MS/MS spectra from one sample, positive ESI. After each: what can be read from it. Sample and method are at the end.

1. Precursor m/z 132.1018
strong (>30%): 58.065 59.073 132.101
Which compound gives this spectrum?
Likely formula C6H13NO2 ([M+H]+, ion C6H14NO2+). Elutes at 46 s.
Peaks: 58.065: C3H8N+ (loss of C3H6O2) | 132.101: C6H14NO2+ precursor

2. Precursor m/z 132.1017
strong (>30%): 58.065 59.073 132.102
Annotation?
Likely formula C6H13NO2 ([M+H]+, ion C6H14NO2+). Elutes at 47 s.
Peaks: 58.065: C3H8N+ (loss of C3H6O2) | 132.102: C6H14NO2+ precursor

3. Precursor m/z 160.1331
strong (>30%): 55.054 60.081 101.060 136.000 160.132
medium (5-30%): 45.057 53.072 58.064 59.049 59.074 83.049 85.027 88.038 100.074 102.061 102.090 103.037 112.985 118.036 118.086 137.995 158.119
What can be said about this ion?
Composition C8H18NO2+; not identified further. Elutes at 50 s.
Peaks: 55.054: C4H7+ (loss of C4H11NO2) | 58.064: C3H8N+ (loss of C5H10O2) | 59.049: C3H7O+ (loss of C5H11NO) | 60.081: C3H10N+ (loss of C5H8O2) | 83.049: C5H7O+ (loss of C3H11NO) | 101.060: C5H9O2+ (loss of C3H9N) | 118.086: C5H12NO2+ (loss of C3H6) | 160.132: C8H18NO2+ precursor

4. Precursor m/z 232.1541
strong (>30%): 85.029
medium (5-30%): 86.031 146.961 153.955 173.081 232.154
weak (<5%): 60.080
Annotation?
[M+H]+ of CAR 4:0, C11H21NO4 (rule-based lipid annotation). Elutes at 60 s.
Peaks: 60.080: C3H10N+ (loss of C8H12O4) | 85.029: C4H5O2+ (loss of C7H17NO2) | 173.081: C8H13O4+ (loss of C3H9N) | 232.154: C11H22NO4+ precursor

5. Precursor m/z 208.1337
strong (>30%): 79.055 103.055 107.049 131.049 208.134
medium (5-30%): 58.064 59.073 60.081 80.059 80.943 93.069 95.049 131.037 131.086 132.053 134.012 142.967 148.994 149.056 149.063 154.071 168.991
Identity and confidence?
Tentative: Phenylalanine betaine (C12H17NO2, [M+H]+), C[N+](C)(C)C(Cc1ccccc1)C(=O)[O-], or a close isomer. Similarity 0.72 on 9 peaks. Elutes at 74 s.
Peaks: 58.064: C3H8N+ (loss of C9H10O2) | 60.081: C3H10N+ (loss of C9H8O2) | 79.055: C6H7+ (loss of C6H11NO2) | 103.055: C8H7+ (loss of C4H11NO2) | 107.049: C7H7O+ (loss of C5H11NO) | 131.049: C9H7O+ (loss of C3H11NO) | 208.134: C12H18NO2+ precursor

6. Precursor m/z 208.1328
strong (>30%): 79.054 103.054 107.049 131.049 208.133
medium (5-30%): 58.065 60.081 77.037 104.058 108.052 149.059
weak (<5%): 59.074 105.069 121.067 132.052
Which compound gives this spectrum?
[M+H]+ of C12H17NO2. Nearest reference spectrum Phenylalanine betaine, c1ccccc1CC(C(=O)[O-])[N+](C)(C)C; the fit is partial, so an isomer is as likely. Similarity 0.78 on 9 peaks. Elutes at 77 s.
Peaks: 58.065: C3H8N+ (loss of C9H10O2) | 60.081: C3H10N+ (loss of C9H8O2) | 79.054: C6H7+ (loss of C6H11NO2) | 103.054: C8H7+ (loss of C4H11NO2) | 107.049: C7H7O+ (loss of C5H11NO) | 131.049: C9H7O+ (loss of C3H11NO) | 208.133: C12H18NO2+ precursor

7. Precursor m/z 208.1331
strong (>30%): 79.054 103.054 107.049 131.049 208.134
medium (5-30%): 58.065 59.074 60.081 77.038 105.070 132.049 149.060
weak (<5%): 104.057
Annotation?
Formula C12H17NO2, ion [M+H]+. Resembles Phenylalanine betaine (C[N+](C)(C)C(Cc1ccccc1)C(=O)[O-]) but not peak for peak; possibly an isomer. Belongs to Carboxylic acids and derivatives. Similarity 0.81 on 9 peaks. Elutes at 78 s.
Peaks: 58.065: C3H8N+ (loss of C9H10O2) | 60.081: C3H10N+ (loss of C9H8O2) | 77.038: C6H5+ (loss of C6H13NO2) | 79.054: C6H7+ (loss of C6H11NO2) | 103.054: C8H7+ (loss of C4H11NO2) | 107.049: C7H7O+ (loss of C5H11NO) | 131.049: C9H7O+ (loss of C3H11NO) | 208.134: C12H18NO2+ precursor

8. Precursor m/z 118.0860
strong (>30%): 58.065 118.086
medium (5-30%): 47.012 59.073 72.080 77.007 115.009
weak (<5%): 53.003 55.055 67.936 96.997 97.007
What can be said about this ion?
Composition C5H12NO2+; not identified further. Class: Carboxylic acids and derivatives. Elutes at 80 s.
Peaks: 47.012: CH3O2+ (loss of C4H9N) | 55.055: C4H7+ (loss of CH5NO2) | 58.065: C3H8N+ (loss of C2H4O2) | 72.080: C4H10N+ (loss of CH2O2) | 118.086: C5H12NO2+ precursor

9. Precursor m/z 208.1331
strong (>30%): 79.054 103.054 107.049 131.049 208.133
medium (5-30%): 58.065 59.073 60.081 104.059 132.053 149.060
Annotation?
Level 3: C12H17NO2 | [M+H]+ | Phenylalanine betaine or isomer | C[N+](C)(C)C(Cc1ccccc1)C(=O)[O-]. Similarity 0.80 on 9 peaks. Elutes at 89 s.
Peaks: 58.065: C3H8N+ (loss of C9H10O2) | 60.081: C3H10N+ (loss of C9H8O2) | 79.054: C6H7+ (loss of C6H11NO2) | 103.054: C8H7+ (loss of C4H11NO2) | 107.049: C7H7O+ (loss of C5H11NO) | 131.049: C9H7O+ (loss of C3H11NO) | 208.133: C12H18NO2+ precursor

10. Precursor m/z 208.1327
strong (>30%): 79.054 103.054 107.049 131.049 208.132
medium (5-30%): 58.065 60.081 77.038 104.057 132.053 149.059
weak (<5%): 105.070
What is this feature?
Formula C12H17NO2, ion [M+H]+. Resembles Phenylalanine betaine (C[N+](C)(C)C(Cc1ccccc1)C(=O)[O-]) but not peak for peak; possibly an isomer. Class: Carboxylic acids and derivatives. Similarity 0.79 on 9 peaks. Elutes at 90 s.
Peaks: 58.065: C3H8N+ (loss of C9H10O2) | 60.081: C3H10N+ (loss of C9H8O2) | 77.038: C6H5+ (loss of C6H13NO2) | 79.054: C6H7+ (loss of C6H11NO2) | 103.054: C8H7+ (loss of C4H11NO2) | 107.049: C7H7O+ (loss of C5H11NO) | 131.049: C9H7O+ (loss of C3H11NO) | 208.132: C12H18NO2+ precursor

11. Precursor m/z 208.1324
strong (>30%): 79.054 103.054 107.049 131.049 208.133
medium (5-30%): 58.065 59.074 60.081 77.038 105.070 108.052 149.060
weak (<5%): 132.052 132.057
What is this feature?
[M+H]+ of C12H17NO2. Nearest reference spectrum Phenylalanine betaine, C[N+](C)(C)C(Cc1ccccc1)C(=O)[O-]; the fit is partial, so an isomer is as likely. Compound class: Organic acids and derivatives > Carboxylic acids and derivatives. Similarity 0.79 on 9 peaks. Elutes at 91 s.
Peaks: 58.065: C3H8N+ (loss of C9H10O2) | 60.081: C3H10N+ (loss of C9H8O2) | 77.038: C6H5+ (loss of C6H13NO2) | 79.054: C6H7+ (loss of C6H11NO2) | 103.054: C8H7+ (loss of C4H11NO2) | 107.049: C7H7O+ (loss of C5H11NO) | 131.049: C9H7O+ (loss of C3H11NO) | 208.133: C12H18NO2+ precursor

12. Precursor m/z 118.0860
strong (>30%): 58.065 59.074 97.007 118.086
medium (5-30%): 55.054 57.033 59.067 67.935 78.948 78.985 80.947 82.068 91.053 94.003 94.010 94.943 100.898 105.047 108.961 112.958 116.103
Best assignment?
Composition C5H12NO2+; not identified further. Elutes at 129 s.
Peaks: 55.054: C4H7+ (loss of CH5NO2) | 57.033: C3H5O+ (loss of C2H7NO) | 58.065: C3H8N+ (loss of C2H4O2) | 118.086: C5H12NO2+ precursor

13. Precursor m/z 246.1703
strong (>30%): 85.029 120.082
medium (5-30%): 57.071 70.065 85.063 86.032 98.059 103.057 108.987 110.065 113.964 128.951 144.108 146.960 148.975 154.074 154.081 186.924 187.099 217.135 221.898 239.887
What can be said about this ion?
Composition C12H24NO4+; not identified further. Elutes at 130 s.
Peaks: 57.071: C4H9+ (loss of C8H15NO4) | 70.065: C4H8N+ (loss of C8H16O4) | 85.029: C4H5O2+ (loss of C8H19NO2) | 98.059: C5H8NO+ (loss of C7H16O3)

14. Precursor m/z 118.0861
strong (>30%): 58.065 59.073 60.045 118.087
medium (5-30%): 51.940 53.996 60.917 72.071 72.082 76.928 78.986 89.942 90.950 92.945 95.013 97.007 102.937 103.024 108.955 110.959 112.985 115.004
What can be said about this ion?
Composition C5H12NO2+; not identified further. Elutes at 228 s.
Peaks: 58.065: C3H8N+ (loss of C2H4O2) | 60.045: C2H6NO+ (loss of C3H6O) | 118.087: C5H12NO2+ precursor

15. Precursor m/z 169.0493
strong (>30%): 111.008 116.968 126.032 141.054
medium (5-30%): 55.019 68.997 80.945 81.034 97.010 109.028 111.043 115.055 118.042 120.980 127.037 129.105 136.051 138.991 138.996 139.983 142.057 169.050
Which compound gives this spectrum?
Composition C8H9O4+; not identified further. Elutes at 236 s.
Chance of each structure for C8H8O4 [M+H]+: 4,5-dimethoxycyclohexa-3,5-diene-1,2-dione, COC1=CC(=O)C(=O)C=C1OC (5%) | 5-Hydroxyvanillin, COc1cc(C=O)cc(O)c1O (4%) | 2,6-Dimethoxyquinone, COC1=CC(=O)C=C(OC)C1=O (4%) | not listed (87%)
Peaks: 68.997: C3HO2+ (loss of C5H8O2) | 81.034: C5H5O+ (loss of C3H4O3) | 109.028: C6H5O2+ (loss of C2H4O2) | 111.008: C5H3O3+ (loss of C3H6O) | 111.043: C6H7O2+ (loss of C2H2O2) | 126.032: C6H6O3+• | 141.054: C7H9O3+ (loss of CO) | 169.050: C8H9O4+ precursor

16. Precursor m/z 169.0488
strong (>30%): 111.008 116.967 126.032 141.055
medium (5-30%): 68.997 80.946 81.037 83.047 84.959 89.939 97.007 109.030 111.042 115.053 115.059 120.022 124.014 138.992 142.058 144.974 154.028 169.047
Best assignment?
Composition C8H9O4+; not identified further. Elutes at 238 s.
Chance of each structure for C8H8O4 [M+H]+: 3-hydroxy-4-methoxy-6-oxocyclohexa-2,4-diene-1-carbaldehyde, COC1=CC(=O)C(C=O)C=C1O (4%) | Citreopyrone C, COc1cc(=O)oc(C=O)c1C (3%) | 2-hydroxy-5-methoxy-3-methylcyclohexa-2,5-diene-1,4-dione, COC1=CC(=O)C(O)=C(C)C1=O (3%) | not listed (90%)
Peaks: 68.997: C3HO2+ (loss of C5H8O2) | 111.008: C5H3O3+ (loss of C3H6O) | 126.032: C6H6O3+• | 141.055: C7H9O3+ (loss of CO)

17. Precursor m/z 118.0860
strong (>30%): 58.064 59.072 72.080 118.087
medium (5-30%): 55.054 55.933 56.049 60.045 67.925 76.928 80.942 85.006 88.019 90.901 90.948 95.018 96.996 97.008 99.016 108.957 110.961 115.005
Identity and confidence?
Composition C5H12NO2+; not identified further. Elutes at 277 s.
Peaks: 55.054: C4H7+ (loss of CH5NO2) | 56.049: C3H6N+ (loss of C2H6O2) | 58.064: C3H8N+ (loss of C2H4O2) | 60.045: C2H6NO+ (loss of C3H6O) | 72.080: C4H10N+ (loss of CH2O2) | 118.087: C5H12NO2+ precursor

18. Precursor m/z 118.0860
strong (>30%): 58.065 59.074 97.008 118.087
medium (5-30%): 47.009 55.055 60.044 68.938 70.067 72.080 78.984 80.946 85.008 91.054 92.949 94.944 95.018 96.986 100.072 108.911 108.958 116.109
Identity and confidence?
Composition C5H12NO2+; not identified further. Class: Carboxylic acids and derivatives. Elutes at 287 s.
Peaks: 55.055: C4H7+ (loss of CH5NO2) | 58.065: C3H8N+ (loss of C2H4O2) | 60.044: C2H6NO+ (loss of C3H6O) | 72.080: C4H10N+ (loss of CH2O2) | 118.087: C5H12NO2+ precursor

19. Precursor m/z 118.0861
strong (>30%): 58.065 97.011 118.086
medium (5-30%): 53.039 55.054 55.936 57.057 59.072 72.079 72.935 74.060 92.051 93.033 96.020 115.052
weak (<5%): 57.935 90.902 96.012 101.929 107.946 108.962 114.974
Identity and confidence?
Composition C5H12NO2+; not identified further. Elutes at 300 s.
Peaks: 53.039: C4H5+ (loss of CH7NO2) | 55.054: C4H7+ (loss of CH5NO2) | 58.065: C3H8N+ (loss of C2H4O2) | 74.060: C3H8NO+ (loss of C2H4O) | 118.086: C5H12NO2+ precursor

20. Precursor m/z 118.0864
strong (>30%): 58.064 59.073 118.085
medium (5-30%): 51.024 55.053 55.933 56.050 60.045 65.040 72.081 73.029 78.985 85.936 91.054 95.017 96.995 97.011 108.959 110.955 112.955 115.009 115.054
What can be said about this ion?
Composition C5H12NO2+; not identified further. Elutes at 312 s.
Peaks: 51.024: C4H3+ (loss of CH9NO2) | 56.050: C3H6N+ (loss of C2H6O2) | 58.064: C3H8N+ (loss of C2H4O2) | 60.045: C2H6NO+ (loss of C3H6O) | 72.081: C4H10N+ (loss of CH2O2) | 73.029: C3H5O2+ (loss of C2H7N) | 118.085: C5H12NO2+ precursor

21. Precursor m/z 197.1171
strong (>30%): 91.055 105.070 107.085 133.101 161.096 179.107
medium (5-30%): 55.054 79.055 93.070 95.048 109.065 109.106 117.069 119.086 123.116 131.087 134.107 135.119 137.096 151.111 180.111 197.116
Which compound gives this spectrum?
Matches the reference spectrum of Loliolide. Formula C11H16O3, ion [M+H]+, structure C1(O)CC(C)(C)C2=CC(=O)OC2(C)C1. Stereochemistry is not determined. Elutes at 356 s.
Peaks: 79.055: C6H7+ (loss of C5H10O3) | 91.055: C7H7+ (loss of C4H10O3) | 93.070: C7H9+ (loss of C4H8O3) | 95.048: C6H7O+ (loss of C5H10O2) | 105.070: C8H9+ (loss of C3H8O3) | 107.085: C8H11+ (loss of C3H6O3) | 109.065: C7H9O+ (loss of C4H8O2) | 119.086: C9H11+ (loss of C2H6O3) | 123.116: C9H15+ (loss of C2H2O3) | 133.101: C10H13+ (loss of CH2O2 + H2O) | 137.096: C9H13O+ (loss of C2H4O2) | 161.096: C11H13O+ (loss of 2 H2O) | 179.107: C11H15O2+ (loss of H2O) | 197.116: C11H17O3+ precursor

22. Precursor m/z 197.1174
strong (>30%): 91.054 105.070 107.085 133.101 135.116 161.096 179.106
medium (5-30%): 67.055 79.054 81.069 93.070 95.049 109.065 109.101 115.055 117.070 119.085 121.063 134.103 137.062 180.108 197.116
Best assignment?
[M+H]+ of Loliolide (C11H16O3); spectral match. CC1(C)CC(O)CC2(C)OC(=O)C=C12. Belongs to Organoheterocyclic compounds > Benzofurans. Elutes at 375 s.
Peaks: 79.054: C6H7+ (loss of C5H10O3) | 81.069: C6H9+ (loss of C5H8O3) | 91.054: C7H7+ (loss of C4H10O3) | 93.070: C7H9+ (loss of C4H8O3) | 95.049: C6H7O+ (loss of C5H10O2) | 105.070: C8H9+ (loss of C3H8O3) | 107.085: C8H11+ (loss of C3H6O3) | 109.065: C7H9O+ (loss of C4H8O2) | 109.101: C8H13+ (loss of C3H4O3) | 115.055: C9H7+ (loss of C2H10O3) | 117.070: C9H9+ (loss of C2H8O3) | 119.085: C9H11+ (loss of C2H6O3) | 133.101: C10H13+ (loss of CH2O2 + H2O) | 135.116: C10H15+ (loss of CH2O3) | 161.096: C11H13O+ (loss of 2 H2O) | 179.106: C11H15O2+ (loss of H2O) | 197.116: C11H17O3+ precursor

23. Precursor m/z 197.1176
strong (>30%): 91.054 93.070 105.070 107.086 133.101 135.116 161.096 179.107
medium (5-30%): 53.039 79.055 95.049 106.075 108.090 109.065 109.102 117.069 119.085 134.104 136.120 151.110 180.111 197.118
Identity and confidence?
Loliolide, C11H16O3, [M+H]+, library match (level 2). SMILES CC1(C)CC(O)CC2(C)OC(=O)C=C12. Class: Organoheterocyclic compounds > Benzofurans. Elutes at 377 s.
Peaks: 79.055: C6H7+ (loss of C5H10O3) | 91.054: C7H7+ (loss of C4H10O3) | 93.070: C7H9+ (loss of C4H8O3) | 95.049: C6H7O+ (loss of C5H10O2) | 105.070: C8H9+ (loss of C3H8O3) | 107.086: C8H11+ (loss of C3H6O3) | 109.065: C7H9O+ (loss of C4H8O2) | 109.102: C8H13+ (loss of C3H4O3) | 117.069: C9H9+ (loss of C2H8O3) | 119.085: C9H11+ (loss of C2H6O3) | 133.101: C10H13+ (loss of CH2O2 + H2O) | 135.116: C10H15+ (loss of CH2O3) | 161.096: C11H13O+ (loss of 2 H2O) | 179.107: C11H15O2+ (loss of H2O) | 197.118: C11H17O3+ precursor

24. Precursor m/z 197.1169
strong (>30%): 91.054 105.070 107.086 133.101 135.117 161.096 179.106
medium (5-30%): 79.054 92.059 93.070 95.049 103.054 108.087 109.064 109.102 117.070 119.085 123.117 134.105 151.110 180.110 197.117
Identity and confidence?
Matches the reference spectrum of Loliolide. Formula C11H16O3, ion [M+H]+, structure C1(O)CC(C)(C)C2=CC(=O)OC2(C)C1. Regioisomers cannot be ruled out by MS2. Elutes at 378 s.
Peaks: 79.054: C6H7+ (loss of C5H10O3) | 91.054: C7H7+ (loss of C4H10O3) | 93.070: C7H9+ (loss of C4H8O3) | 95.049: C6H7O+ (loss of C5H10O2) | 103.054: C8H7+ (loss of C3H10O3) | 105.070: C8H9+ (loss of C3H8O3) | 107.086: C8H11+ (loss of C3H6O3) | 109.064: C7H9O+ (loss of C4H8O2) | 117.070: C9H9+ (loss of C2H8O3) | 119.085: C9H11+ (loss of C2H6O3) | 123.117: C9H15+ (loss of C2H2O3) | 133.101: C10H13+ (loss of CH2O2 + H2O) | 135.117: C10H15+ (loss of CH2O3) | 161.096: C11H13O+ (loss of 2 H2O) | 179.106: C11H15O2+ (loss of H2O) | 197.117: C11H17O3+ precursor

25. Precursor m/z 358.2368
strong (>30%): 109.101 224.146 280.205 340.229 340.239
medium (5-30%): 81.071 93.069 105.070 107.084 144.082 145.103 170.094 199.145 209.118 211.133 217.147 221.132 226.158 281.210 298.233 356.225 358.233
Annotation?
Composition C22H32NO3+; not identified further. Elutes at 416 s.
Chance of each structure for C22H31NO3 [M+H]+: Epostane, CC1(O)CCC2C3CCC45OC4(C)C(O)=C(C#N)CC5(C)C3CCC21C (9%) | Songorine, C=C1C2CC3(C1O)C1CC4C5(C)CCC(O)C4(C1N(CC)C5)C3CC2=O (8%) | CC(=O)OC1CCC2(C)C(=CCC3C2CCC2(C)C3CCC2(O)C#N)C1 (5%) | CC(=O)OC1CCCC2(C)C1=CCC1C2CCC2(C)C1CCC2(O)C#N (3%) | not listed (75%)
Peaks: 105.070: C8H9+ | 109.101: C8H13+ | 144.082: C10H10N+ | 209.118: C12H17O3+ (loss of C10H15N) | 211.133: C12H19O3+ (loss of C10H13N) | 217.147: C14H19NO+• | 226.158: C16H20N+ (loss of C6H12O3) | 280.205: C20H26N+ (loss of C2H6O3) | 340.229: C22H30NO2+ (loss of H2O)

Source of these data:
Organism: Dictyotales
Instrument: UHPLC-ESI-MS qTof
Preparation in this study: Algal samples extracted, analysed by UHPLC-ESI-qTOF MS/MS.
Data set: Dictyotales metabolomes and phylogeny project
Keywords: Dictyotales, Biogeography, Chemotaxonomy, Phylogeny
